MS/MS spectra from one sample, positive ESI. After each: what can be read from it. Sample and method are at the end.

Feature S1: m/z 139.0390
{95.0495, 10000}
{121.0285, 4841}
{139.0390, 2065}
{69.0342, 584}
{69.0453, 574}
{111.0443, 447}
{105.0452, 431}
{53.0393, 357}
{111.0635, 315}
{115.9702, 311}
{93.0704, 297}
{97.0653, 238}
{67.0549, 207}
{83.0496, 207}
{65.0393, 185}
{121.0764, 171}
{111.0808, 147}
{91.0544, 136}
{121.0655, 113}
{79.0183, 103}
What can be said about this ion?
Likely formula C7H6O3 ([M+H]+, ion C7H7O3+). Class: Benzene and substituted derivatives. (p = 0.96). Eluted at 60 s.
Candidates for C7H6O3 [M+H]+, with the chance of each: 0.39 4-Hydroxybenzoic acid, O=C(O)c1ccc(O)cc1 | 0.12 3-hydroxybenzoic acid, O=C(O)c1cccc(O)c1 | 0.03 Salicylic acid, O=C(O)c1ccccc1O | 0.46 something else
Assigned peaks: 69.0342 C4H5O+ | 95.0495 C6H7O+ | 111.0443 C6H7O2+ | 121.0285 C7H5O2+ | 139.0390 C7H7O3+ (precursor)

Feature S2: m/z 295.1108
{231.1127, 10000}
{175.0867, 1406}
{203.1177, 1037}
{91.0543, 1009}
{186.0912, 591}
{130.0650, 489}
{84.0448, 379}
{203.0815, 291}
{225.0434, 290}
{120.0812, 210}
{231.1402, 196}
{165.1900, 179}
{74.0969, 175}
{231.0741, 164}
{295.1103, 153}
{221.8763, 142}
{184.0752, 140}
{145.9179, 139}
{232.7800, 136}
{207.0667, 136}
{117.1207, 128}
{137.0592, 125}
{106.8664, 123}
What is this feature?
Likely formula C14H18N2O3S ([M+H]+, ion C14H19N2O3S+). (p = 0.92). Eluted at 64 s.
Assigned peaks: 91.0543 C7H7+ | 130.0650 C9H8N+ | 175.0867 C10H11N2O+ | 186.0912 C12H12NO+ | 203.1177 C12H15N2O+ | 231.1127 C13H15N2O2+ | 295.1103 C14H19N2O3S+ (precursor)

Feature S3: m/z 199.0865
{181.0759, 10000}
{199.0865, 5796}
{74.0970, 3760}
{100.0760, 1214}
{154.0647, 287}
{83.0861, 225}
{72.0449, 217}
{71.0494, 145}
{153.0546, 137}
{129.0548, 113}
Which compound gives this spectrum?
Likely formula C12H10N2O ([M+H]+, ion C12H11N2O+). (p = 0.99). Eluted at 75 s.
Candidates for C12H10N2O [M+H]+, with the chance of each: 0.18 OCc1nccc2c1[nH]c1ccccc12 | 0.09 9H-pyrido[3,4-b]indol-3-ylmethanol, OCc1cc2c(cn1)[nH]c1ccccc12 | 0.73 something else
Assigned peaks: 181.0759 C12H9N2+ | 199.0865 C12H11N2O+ (precursor)

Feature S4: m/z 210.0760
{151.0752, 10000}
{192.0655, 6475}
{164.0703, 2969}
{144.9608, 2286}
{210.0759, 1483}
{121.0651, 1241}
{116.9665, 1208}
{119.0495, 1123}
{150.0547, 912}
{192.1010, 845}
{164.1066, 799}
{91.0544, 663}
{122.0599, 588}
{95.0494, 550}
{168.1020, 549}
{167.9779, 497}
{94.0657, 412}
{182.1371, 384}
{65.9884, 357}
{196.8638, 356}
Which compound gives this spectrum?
Likely formula C10H11NO4 ([M+H]+, ion C10H12NO4+). (p = 0.93). Eluted at 76 s.
Assigned peaks: 91.0544 C7H7+ | 94.0657 C6H8N+ | 95.0494 C6H7O+ | 119.0495 C8H7O+ | 121.0651 C8H9O+ | 122.0599 C7H8NO+ | 150.0547 C8H8NO2+ | 151.0752 C9H11O2+ | 164.0703 C9H10NO2+ | 192.0655 C10H10NO3+ | 210.0759 C10H12NO4+ (precursor)

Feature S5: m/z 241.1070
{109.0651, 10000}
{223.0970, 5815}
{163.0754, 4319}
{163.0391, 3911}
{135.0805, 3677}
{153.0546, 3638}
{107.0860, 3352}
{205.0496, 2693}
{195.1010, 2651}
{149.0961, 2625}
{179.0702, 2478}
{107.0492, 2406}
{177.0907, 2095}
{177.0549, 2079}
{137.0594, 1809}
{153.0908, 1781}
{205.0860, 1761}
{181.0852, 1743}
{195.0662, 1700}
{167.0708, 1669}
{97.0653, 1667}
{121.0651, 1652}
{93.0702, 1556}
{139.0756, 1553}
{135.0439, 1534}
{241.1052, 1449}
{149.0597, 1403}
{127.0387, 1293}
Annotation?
Likely formula C12H16O5 ([M+H]+, ion C12H17O5+). (p = 0.84). Eluted at 76 s.
Assigned peaks: 93.0702 C7H9+ | 97.0653 C6H9O+ | 107.0492 C7H7O+ | 107.0860 C8H11+ | 109.0651 C7H9O+ | 121.0651 C8H9O+ | 127.0387 C6H7O3+ | 135.0439 C8H7O2+ | 135.0805 C9H11O+ | 137.0594 C8H9O2+ | 139.0756 C8H11O2+ | 149.0597 C9H9O2+ | 149.0961 C10H13O+ | 153.0546 C8H9O3+ | 153.0908 C9H13O2+ | 163.0391 C9H7O3+ | 163.0754 C10H11O2+ | 167.0708 C9H11O3+ | 177.0549 C10H9O3+ | 177.0907 C11H13O2+ | 179.0702 C10H11O3+ | 195.0662 C10H11O4+ | 205.0860 C12H13O3+ | 223.0970 C12H15O4+ | 241.1052 C12H17O5+ (precursor)

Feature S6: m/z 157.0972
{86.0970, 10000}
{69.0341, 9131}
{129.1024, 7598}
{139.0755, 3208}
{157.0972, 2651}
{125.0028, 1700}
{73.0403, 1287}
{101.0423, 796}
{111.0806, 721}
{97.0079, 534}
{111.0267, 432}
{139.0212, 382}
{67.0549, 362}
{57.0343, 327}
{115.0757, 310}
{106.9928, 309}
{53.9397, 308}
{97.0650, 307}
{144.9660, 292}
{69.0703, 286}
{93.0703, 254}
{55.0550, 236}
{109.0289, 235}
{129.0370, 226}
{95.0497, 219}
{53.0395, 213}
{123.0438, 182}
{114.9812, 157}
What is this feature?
Ion formula C7H13N2O2+; adduct and structure open. (p = 1.00). Eluted at 89 s.
Assigned peaks: 69.0341 C4H5O+ | 73.0403 C2H5N2O+ | 86.0970 C5H12N+ | 129.1024 C6H13N2O+ | 157.0972 C7H13N2O2+ (precursor)

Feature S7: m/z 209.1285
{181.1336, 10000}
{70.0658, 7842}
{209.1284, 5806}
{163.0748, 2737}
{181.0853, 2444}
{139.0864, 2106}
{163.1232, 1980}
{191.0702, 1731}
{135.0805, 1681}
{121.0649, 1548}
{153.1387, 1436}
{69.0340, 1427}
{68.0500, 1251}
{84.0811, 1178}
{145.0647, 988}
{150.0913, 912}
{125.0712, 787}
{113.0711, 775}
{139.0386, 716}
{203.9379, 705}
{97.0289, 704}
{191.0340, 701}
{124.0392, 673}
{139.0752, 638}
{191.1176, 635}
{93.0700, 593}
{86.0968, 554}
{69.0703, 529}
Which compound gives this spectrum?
Ion formula C11H17N2O2+; adduct and structure open. (p = 0.97). Eluted at 91 s.
Assigned peaks: 68.0500 C4H6N+ | 69.0340 C4H5O+ | 69.0703 C5H9+ | 70.0658 C4H8N+ | 84.0811 C5H10N+ | 86.0968 C5H12N+ | 93.0700 C7H9+ | 97.0289 C5H5O2+ | 113.0711 C5H9N2O+ | 121.0649 C8H9O+ | 124.0392 C6H6NO2+ | 125.0712 C6H9N2O+ | 135.0805 C9H11O+ | 139.0752 C8H11O2+ | 139.0864 C7H11N2O+ | 145.0647 C10H9O+ | 150.0913 C9H12NO+ | 153.1387 C9H17N2+ | 163.0748 C10H11O2+ | 163.1232 C10H15N2+ | 181.1336 C10H17N2O+ | 191.1176 C11H15N2O+ | 209.1284 C11H17N2O2+ (precursor)

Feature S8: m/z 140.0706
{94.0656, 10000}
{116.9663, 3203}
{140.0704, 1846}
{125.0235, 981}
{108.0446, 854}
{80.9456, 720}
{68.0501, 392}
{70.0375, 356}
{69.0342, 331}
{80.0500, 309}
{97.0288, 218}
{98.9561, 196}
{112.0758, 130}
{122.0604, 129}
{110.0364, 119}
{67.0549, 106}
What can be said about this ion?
Likely formula C7H9NO2 ([M+H]+, ion C7H10NO2+). (p = 0.90). Eluted at 94 s.
Candidates for C7H9NO2 [M+H]+, with the chance of each: 0.12 2-pyrrol-1-ylpropanoic acid, CC(C(=O)O)n1cccc1 | 0.88 something else
Assigned peaks: 94.0656 C6H8N+ | 108.0446 C6H6NO+ | 140.0704 C7H10NO2+ (precursor)

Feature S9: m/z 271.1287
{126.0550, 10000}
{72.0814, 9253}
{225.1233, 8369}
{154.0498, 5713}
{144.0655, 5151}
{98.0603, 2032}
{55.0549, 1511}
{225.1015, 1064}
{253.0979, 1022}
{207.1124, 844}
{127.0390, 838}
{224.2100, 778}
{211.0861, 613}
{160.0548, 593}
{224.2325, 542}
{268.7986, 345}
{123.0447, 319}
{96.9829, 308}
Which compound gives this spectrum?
Likely formula C12H18N2O5 ([M+H]+, ion C12H19N2O5+). Class: Carboxylic acids and derivatives. (p = 0.96). Eluted at 99 s.
Assigned peaks: 55.0549 C4H7+ | 72.0814 C4H10N+ | 98.0603 C5H8NO+ | 126.0550 C6H8NO2+ | 127.0390 C6H7O3+ | 144.0655 C6H10NO3+ | 154.0498 C7H8NO3+ | 207.1124 C11H15N2O2+ | 225.1233 C11H17N2O3+

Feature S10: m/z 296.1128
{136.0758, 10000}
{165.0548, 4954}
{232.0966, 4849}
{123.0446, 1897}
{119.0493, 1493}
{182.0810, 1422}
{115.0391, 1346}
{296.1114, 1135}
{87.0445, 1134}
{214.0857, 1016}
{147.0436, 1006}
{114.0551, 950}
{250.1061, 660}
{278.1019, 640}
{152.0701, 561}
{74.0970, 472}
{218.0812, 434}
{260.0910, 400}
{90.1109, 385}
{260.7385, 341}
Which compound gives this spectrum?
Likely formula C14H17NO6 ([M+H]+, ion C14H18NO6+). (p = 0.99). Eluted at 104 s.
Candidates for C14H17NO6 [M+H]+, with the chance of each: 0.18 CC(CC(=O)O)C(=O)NC(Cc1ccc(O)cc1)C(=O)O | 0.12 O=C(O)CCCC(=O)NC(Cc1ccc(O)cc1)C(=O)O (in silico) | 0.70 something else
Assigned peaks: 74.0970 C4H12N+ | 87.0445 C4H7O2+ | 114.0551 C5H8NO2+ | 115.0391 C5H7O3+ | 119.0493 C8H7O+ | 123.0446 C7H7O2+ | 136.0758 C8H10NO+ | 147.0436 C9H7O2+ | 152.0701 C8H10NO2+ | 165.0548 C9H9O3+ | 182.0810 C9H12NO3+ | 218.0812 C12H12NO3+ | 232.0966 C13H14NO3+ | 296.1114 C14H18NO6+ (precursor)

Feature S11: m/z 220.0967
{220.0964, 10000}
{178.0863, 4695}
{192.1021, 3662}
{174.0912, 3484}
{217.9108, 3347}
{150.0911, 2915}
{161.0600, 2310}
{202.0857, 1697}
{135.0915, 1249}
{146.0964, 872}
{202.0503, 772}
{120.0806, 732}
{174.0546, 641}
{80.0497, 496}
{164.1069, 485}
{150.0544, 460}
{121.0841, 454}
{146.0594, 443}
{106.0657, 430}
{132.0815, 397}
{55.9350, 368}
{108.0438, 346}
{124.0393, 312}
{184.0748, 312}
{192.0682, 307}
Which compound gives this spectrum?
Ion formula C12H14NO3+; adduct and structure open. (p = 0.99). Eluted at 106 s.
Assigned peaks: 80.0497 C5H6N+ | 106.0657 C7H8N+ | 108.0438 C6H6NO+ | 120.0806 C8H10N+ | 124.0393 C6H6NO2+ | 132.0815 C9H10N+ | 146.0964 C10H12N+ | 150.0544 C8H8NO2+ | 150.0911 C9H12NO+ | 161.0600 C10H9O2+ | 164.1069 C10H14NO+ | 174.0546 C10H8NO2+ | 174.0912 C11H12NO+ | 178.0863 C10H12NO2+ | 192.1021 C11H14NO2+ | 220.0964 C12H14NO3+ (precursor)

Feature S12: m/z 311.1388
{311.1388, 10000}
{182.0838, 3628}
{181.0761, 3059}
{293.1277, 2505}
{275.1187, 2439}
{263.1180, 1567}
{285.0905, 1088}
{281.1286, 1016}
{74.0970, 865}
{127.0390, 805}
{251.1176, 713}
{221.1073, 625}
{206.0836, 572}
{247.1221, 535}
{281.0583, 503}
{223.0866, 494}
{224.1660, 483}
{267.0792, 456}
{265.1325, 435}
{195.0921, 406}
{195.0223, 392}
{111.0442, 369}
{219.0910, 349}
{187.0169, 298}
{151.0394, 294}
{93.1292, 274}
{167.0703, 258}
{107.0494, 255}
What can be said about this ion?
Ion formula C18H19N2O3+; adduct and structure open. (p = 0.99). Eluted at 109 s.
Assigned peaks: 74.0970 C4H12N+ | 107.0494 C7H7O+ | 111.0442 C6H7O2+ | 127.0390 C6H7O3+ | 151.0394 C8H7O3+ | 167.0703 C9H11O3+ | 181.0761 C12H9N2+ | 182.0838 C12H10N2+• | 195.0921 C13H11N2+ | 206.0836 C14H10N2+• | 221.1073 C15H13N2+ | 223.0866 C14H11N2O+ | 251.1176 C16H15N2O+ | 263.1180 C17H15N2O+ | 275.1187 C18H15N2O+ | 281.1286 C17H17N2O2+ | 311.1388 C18H19N2O3+ (precursor)

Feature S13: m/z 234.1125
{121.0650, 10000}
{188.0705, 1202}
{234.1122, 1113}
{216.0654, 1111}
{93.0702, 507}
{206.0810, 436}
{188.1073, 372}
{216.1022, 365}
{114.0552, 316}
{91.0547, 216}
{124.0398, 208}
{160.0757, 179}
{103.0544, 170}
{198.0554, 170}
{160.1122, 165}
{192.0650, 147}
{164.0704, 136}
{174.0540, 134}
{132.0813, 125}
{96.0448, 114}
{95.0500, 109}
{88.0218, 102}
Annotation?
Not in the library, but it fragments like 3-hydroxypentanoyl tyramine (CCC(O)CC(=O)NCCc1ccc(O)cc1) offset by -4.0313 = -H4. So [M+H]+ of C13H15NO3. The scaffold is a hypothesis. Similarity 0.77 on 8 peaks. Eluted at 110 s.
Assigned peaks: 91.0547 C7H7+ | 93.0702 C7H9+ | 95.0500 C6H7O+ | 96.0448 C5H6NO+ | 103.0544 C8H7+ | 121.0650 C8H9O+ | 164.0704 C9H10NO2+ | 216.1022 C13H14NO2+ | 234.1122 C13H16NO3+ (precursor)

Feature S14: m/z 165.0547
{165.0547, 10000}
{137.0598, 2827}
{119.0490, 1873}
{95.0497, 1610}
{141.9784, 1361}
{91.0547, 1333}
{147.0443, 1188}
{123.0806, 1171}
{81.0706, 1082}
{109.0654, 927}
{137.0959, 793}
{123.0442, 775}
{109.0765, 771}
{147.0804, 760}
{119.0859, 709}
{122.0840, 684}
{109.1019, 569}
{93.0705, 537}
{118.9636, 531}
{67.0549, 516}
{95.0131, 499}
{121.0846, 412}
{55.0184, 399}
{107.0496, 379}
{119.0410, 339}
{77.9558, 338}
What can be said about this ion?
Ion formula C9H9O3+; adduct and structure open. (p = 0.99). Eluted at 110 s.
Assigned peaks: 55.0184 C3H3O+ | 67.0549 C5H7+ | 81.0706 C6H9+ | 91.0547 C7H7+ | 93.0705 C7H9+ | 95.0131 C5H3O2+ | 95.0497 C6H7O+ | 107.0496 C7H7O+ | 109.0654 C7H9O+ | 119.0490 C8H7O+ | 123.0442 C7H7O2+ | 137.0598 C8H9O2+ | 147.0443 C9H7O2+ | 165.0547 C9H9O3+ (precursor)

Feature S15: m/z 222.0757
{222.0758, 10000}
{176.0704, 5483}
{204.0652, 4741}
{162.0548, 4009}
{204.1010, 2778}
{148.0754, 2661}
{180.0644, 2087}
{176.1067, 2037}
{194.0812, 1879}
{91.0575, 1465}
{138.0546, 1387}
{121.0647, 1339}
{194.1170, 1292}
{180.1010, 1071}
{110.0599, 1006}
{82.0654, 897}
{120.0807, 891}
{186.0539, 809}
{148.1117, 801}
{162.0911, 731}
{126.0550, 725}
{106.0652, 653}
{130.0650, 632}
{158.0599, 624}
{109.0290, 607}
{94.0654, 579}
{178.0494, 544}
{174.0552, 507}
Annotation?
Likely formula C11H11NO4 ([M+H]+, ion C11H12NO4+). (p = 0.90). Eluted at 111 s.
Assigned peaks: 82.0654 C5H8N+ | 94.0654 C6H8N+ | 106.0652 C7H8N+ | 109.0290 C6H5O2+ | 110.0599 C6H8NO+ | 120.0807 C8H10N+ | 121.0647 C8H9O+ | 126.0550 C6H8NO2+ | 130.0650 C9H8N+ | 138.0546 C7H8NO2+ | 148.0754 C9H10NO+ | 158.0599 C10H8NO+ | 162.0548 C9H8NO2+ | 174.0552 C10H8NO2+ | 176.0704 C10H10NO2+ | 178.0494 C9H8NO3+ | 194.0812 C10H12NO3+ | 204.0652 C11H10NO3+ | 222.0758 C11H12NO4+ (precursor)

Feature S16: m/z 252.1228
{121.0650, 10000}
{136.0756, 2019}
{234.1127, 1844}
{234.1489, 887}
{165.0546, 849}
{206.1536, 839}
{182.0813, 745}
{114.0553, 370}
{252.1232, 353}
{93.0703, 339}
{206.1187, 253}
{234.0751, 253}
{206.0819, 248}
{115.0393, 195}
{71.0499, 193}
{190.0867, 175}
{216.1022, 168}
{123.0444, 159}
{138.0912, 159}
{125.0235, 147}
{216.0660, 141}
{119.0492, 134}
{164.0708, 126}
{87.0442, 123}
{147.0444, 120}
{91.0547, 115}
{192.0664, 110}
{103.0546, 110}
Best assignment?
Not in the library, but it fragments like 3-hydroxypentanoyl tyramine (CCC(O)CC(=O)NCCc1ccc(O)cc1) offset by +13.9793 = +O -H2. That gives C13H17NO4 ([M+H]+). The scaffold is a hypothesis. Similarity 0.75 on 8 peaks. Eluted at 115 s.
Assigned peaks: 91.0547 C7H7+ | 93.0703 C7H9+ | 103.0546 C8H7+ | 114.0553 C5H8NO2+ | 121.0650 C8H9O+ | 138.0912 C8H12NO+ | 164.0708 C9H10NO2+ | 234.1127 C13H16NO3+ | 252.1232 C13H18NO4+ (precursor)

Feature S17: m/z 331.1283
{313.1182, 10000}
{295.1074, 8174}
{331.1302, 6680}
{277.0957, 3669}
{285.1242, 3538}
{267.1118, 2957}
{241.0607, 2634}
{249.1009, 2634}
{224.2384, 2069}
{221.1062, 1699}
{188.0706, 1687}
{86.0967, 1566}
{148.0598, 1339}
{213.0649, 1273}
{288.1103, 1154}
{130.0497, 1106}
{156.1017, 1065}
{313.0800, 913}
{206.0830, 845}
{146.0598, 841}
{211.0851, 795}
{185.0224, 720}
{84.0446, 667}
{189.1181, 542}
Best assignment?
Likely formula C17H18N2O5 ([M+H]+, ion C17H19N2O5+). (p = 0.91). Eluted at 118 s.
Assigned peaks: 84.0446 C4H6NO+ | 86.0967 C5H12N+ | 130.0497 C5H8NO3+ | 146.0598 C9H8NO+ | 156.1017 C8H14NO2+ | 188.0706 C11H10NO2+ | 221.1062 C12H15NO3+• | 241.0607 C13H9N2O3+ | 249.1009 C13H15NO4+• | 267.1118 C13H17NO5+• | 277.0957 C14H15NO5+• | 285.1242 C16H17N2O3+ | 288.1103 C15H16N2O4+• | 313.1182 C17H17N2O4+ | 331.1302 C17H19N2O5+ (precursor)

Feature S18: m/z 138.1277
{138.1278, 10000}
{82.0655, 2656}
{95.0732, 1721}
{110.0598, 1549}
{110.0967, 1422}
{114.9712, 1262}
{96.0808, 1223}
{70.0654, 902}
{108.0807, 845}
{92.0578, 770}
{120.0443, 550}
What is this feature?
Likely formula C9H15N ([M+H]+, ion C9H16N+). (p = 0.99). Eluted at 118 s.
Candidates for C9H15N [M+H]+, with the chance of each: 0.31 Triallylamine, C=CCN(CC=C)CC=C | 0.08 1-methyl-2,3,4,4a,5,6-hexahydrocyclopenta[b]pyridine, CN1CCCC2CCC=C21 | 0.61 something else
Assigned peaks: 70.0654 C4H8N+ | 82.0655 C5H8N+ | 96.0808 C6H10N+ | 108.0807 C7H10N+ | 110.0967 C7H12N+ | 138.1278 C9H16N+ (precursor)

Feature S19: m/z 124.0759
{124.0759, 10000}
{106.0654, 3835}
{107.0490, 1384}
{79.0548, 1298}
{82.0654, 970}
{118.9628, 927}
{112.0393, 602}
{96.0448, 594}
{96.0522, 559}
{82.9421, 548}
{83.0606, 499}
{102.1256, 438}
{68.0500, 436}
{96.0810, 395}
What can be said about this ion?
Ion formula C7H10NO+; adduct and structure open. (p = 1.00). Eluted at 125 s.
Assigned peaks: 68.0500 C4H6N+ | 79.0548 C6H7+ | 82.0654 C5H8N+ | 96.0448 C5H6NO+ | 96.0810 C6H10N+ | 106.0654 C7H8N+ | 107.0490 C7H7O+ | 124.0759 C7H10NO+ (precursor)

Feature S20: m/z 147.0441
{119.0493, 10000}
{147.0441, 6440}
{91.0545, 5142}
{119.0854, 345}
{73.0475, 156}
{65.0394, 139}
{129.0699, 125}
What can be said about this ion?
Ion formula C9H7O2+; adduct and structure open. (p = 1.00). Eluted at 128 s.
Assigned peaks: 91.0545 C7H7+ | 119.0493 C8H7O+ | 147.0441 C9H7O2+ (precursor)

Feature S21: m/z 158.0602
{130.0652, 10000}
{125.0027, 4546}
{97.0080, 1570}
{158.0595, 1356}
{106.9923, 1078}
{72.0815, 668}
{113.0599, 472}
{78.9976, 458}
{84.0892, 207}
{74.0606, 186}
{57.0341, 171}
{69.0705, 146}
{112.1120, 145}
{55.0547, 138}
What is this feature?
Ion formula C10H8NO+; adduct and structure open. This ion alone may not settle the call. (p = 0.97). Eluted at 128 s.
Assigned peaks: 130.0652 C9H8N+ | 158.0595 C10H8NO+ (precursor)

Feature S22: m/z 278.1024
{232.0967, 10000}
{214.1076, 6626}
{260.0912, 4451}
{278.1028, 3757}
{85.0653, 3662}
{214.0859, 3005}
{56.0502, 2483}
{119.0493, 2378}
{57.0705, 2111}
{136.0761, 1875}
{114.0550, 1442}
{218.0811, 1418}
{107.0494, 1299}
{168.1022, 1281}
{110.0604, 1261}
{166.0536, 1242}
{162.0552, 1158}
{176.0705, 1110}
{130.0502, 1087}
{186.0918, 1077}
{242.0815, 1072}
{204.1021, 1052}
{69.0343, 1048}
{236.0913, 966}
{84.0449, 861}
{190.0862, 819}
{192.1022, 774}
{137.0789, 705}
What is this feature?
Ion formula C14H16NO5+; adduct and structure open. Class: Carboxylic acids and derivatives. (p = 1.00). Eluted at 129 s.
Candidates for C14H15NO5 [M+H]+, with the chance of each: 0.31 CC1CC(=O)N(C(Cc2ccc(O)cc2)C(=O)O)C1=O | 0.06 O=C(O)C(Cc1ccc(O)cc1)N1C(=O)CCCC1=O | 0.63 something else
Assigned peaks: 56.0502 C3H6N+ | 57.0705 C4H9+ | 69.0343 C4H5O+ | 84.0449 C4H6NO+ | 85.0653 C5H9O+ | 107.0494 C7H7O+ | 110.0604 C6H8NO+ | 114.0550 C5H8NO2+ | 119.0493 C8H7O+ | 130.0502 C5H8NO3+ | 136.0761 C8H10NO+ | 162.0552 C9H8NO2+ | 176.0705 C10H10NO2+ | 186.0918 C12H12NO+ | 190.0862 C11H12NO2+ | 192.1022 C11H14NO2+ | 204.1021 C12H14NO2+ | 214.0859 C13H12NO2+ | 218.0811 C12H12NO3+ | 232.0967 C13H14NO3+ | 242.0815 C14H12NO3+ | 278.1028 C14H16NO5+ (precursor)

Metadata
Listed for the study as a whole: Botrytis cinerea, Bacillus subtilis
MS platform: Q Exactive HF
Method: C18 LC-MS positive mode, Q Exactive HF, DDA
Title: Botrytis-Bacillus - Interaction
Keywords: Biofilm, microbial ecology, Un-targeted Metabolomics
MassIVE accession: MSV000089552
